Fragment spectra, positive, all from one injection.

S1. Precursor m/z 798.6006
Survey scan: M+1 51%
86.0963 ... 3; 124.9996 ... 2; 184.0733 ... 100 C5H15NO4P+; 798.6003 ... 2 C45H85NO8P+ precursor
Best ion formula, uncertain: C45H85NO8P+. RT 12.7 min. Energy setting: 30.

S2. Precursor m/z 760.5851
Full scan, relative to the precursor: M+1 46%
86.0963 ... 2; 124.9995 ... 1; 184.0734 ... 100 C5H15NO4P+; 185.0765 ... 1; 591.5284 ... 1;
760.5854 ... 2 C42H83NO8P+ precursor
[M+H]+ of PC 34:1, C42H82NO8P (rule-based lipid annotation). RT 12.8 min. Energy setting: 30.

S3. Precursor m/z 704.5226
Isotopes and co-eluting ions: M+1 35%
81.0699 ... 6 C6H9+; 83.0856 ... 4 C6H11+; 95.0854 ... 8 C7H11+; 97.1011 ... 5 C7H13+; 109.1012 ... 5 C8H13+;
121.1015 ... 4 C9H13+; 123.1170 ... 5 C9H15+; 135.1169 ... 4; 563.5031 ... 100 C36H67O4+; 564.5039 ... 8
[M+H]+ of PE 33:1, C38H74NO8P (rule-based lipid annotation). RT 12.7 min. Energy setting: 30.

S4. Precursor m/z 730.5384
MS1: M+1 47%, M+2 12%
81.0698 ... 8 C6H9+; 83.0854 ... 4 C6H11+; 95.0853 ... 10 C7H11+; 97.1011 ... 6 C7H13+; 109.1010 ... 7 C8H13+;
123.1166 ... 5 C9H15+; 263.2372 ... 3; 306.2803 ... 3; 589.5188 ... 100 C38H69O4+; 590.5220 ... 10
[M+H]+ of PE 35:2, C40H76NO8P (rule-based lipid annotation). RT 12.8 min. Energy setting: 30.

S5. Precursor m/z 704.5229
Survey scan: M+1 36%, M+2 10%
81.0701 ... 4; 83.0855 ... 6 C6H11+; 95.0857 ... 9 C7H11+; 97.1010 ... 6 C7H13+; 121.1011 ... 4 C9H13+;
123.1172 ... 5 C9H15+; 135.1172 ... 4; 237.2221 ... 5; 563.5029 ... 100 C36H67O4+; 564.5065 ... 8
phosphatidylethanolamine; PE 33:1; C38H74NO8P; [M+H]+. RT 12.8 min. Energy setting: 30.

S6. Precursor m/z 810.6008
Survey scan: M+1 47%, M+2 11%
86.0962 ... 3; 124.9999 ... 2; 184.0732 ... 100 C5H15NO4P+; 185.0763 ... 1; 810.6010 ... 1 C46H85NO8P+ precursor
Likely formula C46H84NO8P ([M+H]+, ion C46H85NO8P+). Class: Glycerophospholipids. Estimated probability 1.00. RT 12.7 min. Energy setting: 30.

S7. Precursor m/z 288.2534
51.9636 ... 21; 88.0755 ... 59 C4H10NO+; 106.0858 ... 100 C4H12NO2+; 158.0307 ... 22; 227.2008 ... 30 C14H27O2+;
229.0867 ... 20
[M+H]+ of C16H33NO3: Lauryl diethanolamide, CCCCCCCCCCCC(=O)N(CCO)CCO, or an isomer much like it. Class: Fatty Acyls. Estimated probability 0.96. RT 12.8 min. Energy setting: 30.
Candidates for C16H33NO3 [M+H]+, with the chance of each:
  Lauryl diethanolamide, CCCCCCCCCCCC(=O)N(CCO)CCO: 0.15
  something else: 0.85

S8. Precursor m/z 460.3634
88.1120 ... 77; 159.0650 ... 100 C7H11O4+; 185.1740 ... 43; 383.3172 ... 46
Ion formula C25H50NO6+; adduct and structure open. Estimated probability 0.96. RT 12.8 min. Energy setting: 30.

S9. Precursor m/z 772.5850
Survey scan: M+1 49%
86.0962 ... 2; 124.9998 ... 1; 184.0733 ... 100 C5H15NO4P+; 185.0763 ... 1; 772.5842 ... 2 C43H83NO8P+ precursor
Likely formula C43H82NO8P ([M+H]+, ion C43H83NO8P+). Class: Glycerophospholipids. Estimated probability 0.99. RT 12.8 min. Energy setting: 30.

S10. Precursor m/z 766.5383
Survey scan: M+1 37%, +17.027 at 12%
81.0698 ... 9 C6H9+; 85.1013 ... 11 C6H13+; 91.0543 ... 9 C7H7+; 95.0853 ... 16 C7H11+; 119.0857 ... 10 C9H11+;
145.1012 ... 9 C11H13+; 201.1639 ... 9 C15H21+; 341.3051 ... 70 C21H41O3+; 625.5193 ... 100 C41H69O4+; 626.5262 ... 9 C37H73NO4P+
Ion formula C43H77NO8P+; adduct and structure open. Class: Glycerophospholipids. Estimated probability 1.00. RT 12.8 min. Energy setting: 30.

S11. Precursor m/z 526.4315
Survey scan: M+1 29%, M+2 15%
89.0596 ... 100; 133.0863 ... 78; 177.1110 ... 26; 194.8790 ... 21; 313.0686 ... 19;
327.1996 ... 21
Likely formula C27H56O8 ([M+NH4]+, ion C27H60NO8+). Class: Organooxygen compounds. Estimated probability 0.97. RT 12.8 min. Energy setting: 30.
Candidates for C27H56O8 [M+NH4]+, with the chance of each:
  CCCCCCCCCCCCCOCCOCCOCCOCCOCCOCCOCCO: 0.19
  CCCCCCCCCCCC(C)OCCOCCOCCOCCOCCOCCOCCO (in silico): 0.10
  something else: 0.71

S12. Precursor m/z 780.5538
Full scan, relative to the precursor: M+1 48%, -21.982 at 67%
91.0538 ... 5 C7H7+; 95.0856 ... 17 C7H11+; 105.0702 ... 6 C8H9+; 109.1014 ... 6 C8H13+; 119.0855 ... 6 C9H11+;
161.1337 ... 6; 184.0734 ... 48 C5H15NO4P+; 353.3044 ... 6 C22H41O3+; 639.5353 ... 100 C42H71O4+; 639.6669 ... 5
Ion formula C44H79NO8P+; adduct and structure open. Class: Glycerophospholipids. Estimated probability 1.00. RT 12.7 min. Energy setting: 30.

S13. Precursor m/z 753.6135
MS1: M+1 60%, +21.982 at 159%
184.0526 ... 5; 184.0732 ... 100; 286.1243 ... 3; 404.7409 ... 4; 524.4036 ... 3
Not annotated. RT 12.7 min. Energy setting: 30.

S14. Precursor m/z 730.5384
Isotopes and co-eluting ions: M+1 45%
81.0699 ... 6 C6H9+; 83.0854 ... 7 C6H11+; 95.0852 ... 10 C7H11+; 97.1011 ... 6 C7H13+; 109.1008 ... 7 C8H13+;
184.0739 ... 8 C5H15NO4P+; 251.2379 ... 5; 265.2526 ... 5 C18H33O+; 589.5188 ... 100 C38H69O4+; 590.5248 ... 11
Ion formula C40H77NO8P+; adduct and structure open. Class: Glycerophospholipids. Estimated probability 1.00. RT 12.7 min. Energy setting: 30.

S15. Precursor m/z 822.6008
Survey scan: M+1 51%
86.0963 ... 3; 124.9996 ... 2; 184.0734 ... 100 C5H15NO4P+; 822.5983 ... 2 C47H85NO8P+ precursor
Best ion formula, uncertain: C47H85NO8P+. RT 12.8 min. Energy setting: 30.

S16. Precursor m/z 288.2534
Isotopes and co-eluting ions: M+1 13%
71.0624 ... 17; 74.9510 ... 17; 88.0757 ... 32 C4H10NO+; 106.0862 ... 100 C4H12NO2+; 139.0758 ... 16 C8H11O2+;
227.2031 ... 22; 231.9094 ... 17; 288.2542 ... 22 C16H34NO3+ precursor
[M+H]+ of C16H33NO3: Lauryl diethanolamide, CCCCCCCCCCCC(=O)N(CCO)CCO, or an isomer much like it. Class: Fatty Acyls. Estimated probability 0.95. RT 12.7 min. Energy setting: 30.
Candidates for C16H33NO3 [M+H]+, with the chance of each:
  Lauryl diethanolamide, CCCCCCCCCCCC(=O)N(CCO)CCO: 0.15
  something else: 0.85

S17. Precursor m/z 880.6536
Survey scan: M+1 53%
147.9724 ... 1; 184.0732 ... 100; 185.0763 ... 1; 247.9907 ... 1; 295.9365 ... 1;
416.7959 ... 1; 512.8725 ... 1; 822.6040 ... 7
Not annotated. RT 12.7 min. Energy setting: 30.

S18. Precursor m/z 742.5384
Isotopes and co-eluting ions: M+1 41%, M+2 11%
79.0540 ... 4; 81.0699 ... 7 C6H9+; 95.0852 ... 8 C7H11+; 109.1014 ... 5 C8H13+; 121.1011 ... 4;
135.1172 ... 4; 239.2378 ... 4; 332.2947 ... 4 C22H38NO+; 601.5190 ... 100 C39H69O4+; 602.5177 ... 8
Lipid: PE 36:3 (C41H76NO8P, [M+H]+). RT 12.8 min. Energy setting: 30.

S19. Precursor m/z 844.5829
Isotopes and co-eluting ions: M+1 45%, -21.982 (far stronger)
142.1360 ... 12; 146.9819 ... 61 C2H5NaO4P+; 184.0738 ... 27; 366.3563 ... 12; 447.4177 ... 13;
589.5216 ... 25 C41H67NO+•; 661.5143 ... 100; 662.5270 ... 16; 785.5060 ... 26 C44H75NaO8P+; 844.5797 ... 21 C47H84NNaO8P+ precursor
Likely formula C47H84NO8P ([M+Na]+, ion C47H84NNaO8P+). Class: Glycerophospholipids. Estimated probability 0.94. RT 12.9 min. Energy setting: 30.

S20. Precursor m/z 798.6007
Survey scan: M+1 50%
86.0963 ... 3; 124.9996 ... 2; 184.0733 ... 100 C5H15NO4P+; 798.6005 ... 2 C45H85NO8P+ precursor
Best ion formula, uncertain: C45H85NO8P+. RT 12.8 min. Energy setting: 30.

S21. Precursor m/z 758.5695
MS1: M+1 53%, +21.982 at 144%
81.0698 ... 7 C6H9+; 95.0854 ... 12 C7H11+; 97.1009 ... 6 C7H13+; 109.1011 ... 6 C8H13+; 121.1008 ... 7 C9H13+;
170.0575 ... 26 C4H13NO4P+; 184.0730 ... 11 C5H15NO4P+; 265.2506 ... 5; 589.5187 ... 100 C38H69O4+; 590.5250 ... 10
Likely formula C42H80NO8P ([M+H]+, ion C42H81NO8P+). Class: Glycerophospholipids. Estimated probability 1.00. RT 12.8 min. Energy setting: 30.
Candidates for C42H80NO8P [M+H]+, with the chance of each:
  CCCCCCCC=CCCCCCCCC(=O)OCC(COP(=O)(O)OCCN(C)C)OC(=O)CCCCCCCC=CCCCCCCCC (in silico): 0.08
  PE-NMe2(20:2(11Z,14Z)/15:0), CCCCCC=CCC=CCCCCCCCCCC(=O)OCC(COP(=O)(O)OCCN(C)C)OC(=O)CCCCCCCCCCCCCC: 0.04
  CCCCCCCC=CCCCCCCCC(=O)OC(COC(=O)CCCCCCCC=CCCCCCCCC)COP(=O)(O)OCCN(C)C (in silico): 0.03
  something else: 0.85

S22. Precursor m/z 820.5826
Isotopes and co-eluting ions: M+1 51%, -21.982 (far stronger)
86.0962 ... 29 C5H12N+; 146.9817 ... 100 C2H5NaO4P+; 184.0728 ... 32; 615.5344 ... 28 C40H71O4+; 637.5165 ... 93;
637.6519 ... 5; 638.5165 ... 4; 761.5101 ... 44 C42H75NaO8P+; 762.5096 ... 4; 820.5807 ... 31 C45H84NNaO8P+ precursor
Best ion formula, uncertain: C45H84NNaO8P+. RT 12.8 min. Energy setting: 30.

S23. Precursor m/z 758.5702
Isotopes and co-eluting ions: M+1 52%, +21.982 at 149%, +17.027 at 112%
95.0851 ... 8 C7H11+; 144.8303 ... 6; 170.0577 ... 14 C4H13NO4P+; 184.0732 ... 100 C5H15NO4P+; 184.0934 ... 9;
589.5191 ... 67 C38H69O4+; 590.5143 ... 7 C37H68NO4+
Level 3: PC 34:2 | C42H80NO8P | [M+H]+. RT 12.7 min. Energy setting: 30.

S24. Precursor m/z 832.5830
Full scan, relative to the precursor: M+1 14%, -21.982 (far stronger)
110.1194 ... 5; 146.9815 ... 87 C2H5NaO4P+; 184.0732 ... 31; 489.2415 ... 6; 627.5353 ... 24 C41H71O4+;
649.5167 ... 100; 650.5167 ... 11; 724.5861 ... 6 C46H78NO5+; 773.5137 ... 31; 832.5822 ... 28 C46H84NNaO8P+ precursor
Likely formula C46H84NO8P ([M+Na]+, ion C46H84NNaO8P+). Class: Glycerophospholipids. Estimated probability 0.95. RT 12.8 min. Energy setting: 30.

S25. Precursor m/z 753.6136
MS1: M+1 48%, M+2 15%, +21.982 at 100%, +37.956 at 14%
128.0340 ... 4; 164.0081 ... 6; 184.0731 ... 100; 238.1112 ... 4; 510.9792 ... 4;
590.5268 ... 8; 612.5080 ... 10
No annotation. RT 12.8 min. Energy setting: 30.

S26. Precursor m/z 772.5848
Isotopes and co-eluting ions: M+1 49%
86.0963 ... 3; 124.9994 ... 1; 184.0733 ... 100 C5H15NO4P+; 185.0764 ... 1; 772.5842 ... 2 C43H83NO8P+ precursor
Likely formula C43H82NO8P ([M+H]+, ion C43H83NO8P+). Class: Glycerophospholipids. Estimated probability 0.99. RT 12.7 min. Energy setting: 30.

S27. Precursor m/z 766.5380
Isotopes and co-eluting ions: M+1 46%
81.0698 ... 7 C6H9+; 93.0697 ... 7 C7H9+; 95.0853 ... 11 C7H11+; 107.0852 ... 5 C8H11+; 109.1009 ... 6 C8H13+;
121.1009 ... 7 C9H13+; 163.1479 ... 5 C12H19+; 265.2523 ... 6 C18H33O+; 627.5338 ... 100 C41H71O4+; 628.5374 ... 11
Ion formula C43H77NO8P+; adduct and structure open. Class: Glycerophospholipids. Estimated probability 0.99. RT 12.7 min. Energy setting: 30.

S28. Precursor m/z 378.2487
97.0643 ... 99 C6H9O+; 99.0439 ... 100 C5H7O2+; 113.0592 ... 68 C6H9O2+; 123.0814 ... 75
Ion formula C18H36NO7+; adduct and structure open. Estimated probability 0.92. RT 12.7 min. Energy setting: 30.

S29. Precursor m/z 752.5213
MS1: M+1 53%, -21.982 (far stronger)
78.8961 ... 16; 95.0858 ... 15 C7H11+; 120.9664 ... 61; 164.0078 ... 100 C2H8NNaO4P+; 184.0740 ... 68;
355.9587 ... 15; 589.5220 ... 64; 611.5003 ... 97; 709.4729 ... 25; 752.5228 ... 20 C40H76NNaO8P+ precursor
Ion formula C40H76NNaO8P+; adduct and structure open. Class: Glycerophospholipids. Another ion of the same compound would help confirm this. Estimated probability 0.96. RT 12.8 min. Energy setting: 30.

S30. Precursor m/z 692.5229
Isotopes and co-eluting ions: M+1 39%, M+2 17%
81.0698 ... 4 C6H9+; 95.0859 ... 10 C7H11+; 109.1012 ... 3; 111.1170 ... 4; 123.1164 ... 4 C9H15+;
159.8028 ... 4; 301.7171 ... 3; 551.5030 ... 100 C35H67O4+; 551.6041 ... 7; 552.5063 ... 6
PE 32:0, C37H74NO8P, [M+H]+; phosphatidylethanolamine by its class-specific fragments. RT 12.8 min. Energy setting: 30.

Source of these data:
Instrument: Thermo Orbitrap ID-X Tribrid
Sample: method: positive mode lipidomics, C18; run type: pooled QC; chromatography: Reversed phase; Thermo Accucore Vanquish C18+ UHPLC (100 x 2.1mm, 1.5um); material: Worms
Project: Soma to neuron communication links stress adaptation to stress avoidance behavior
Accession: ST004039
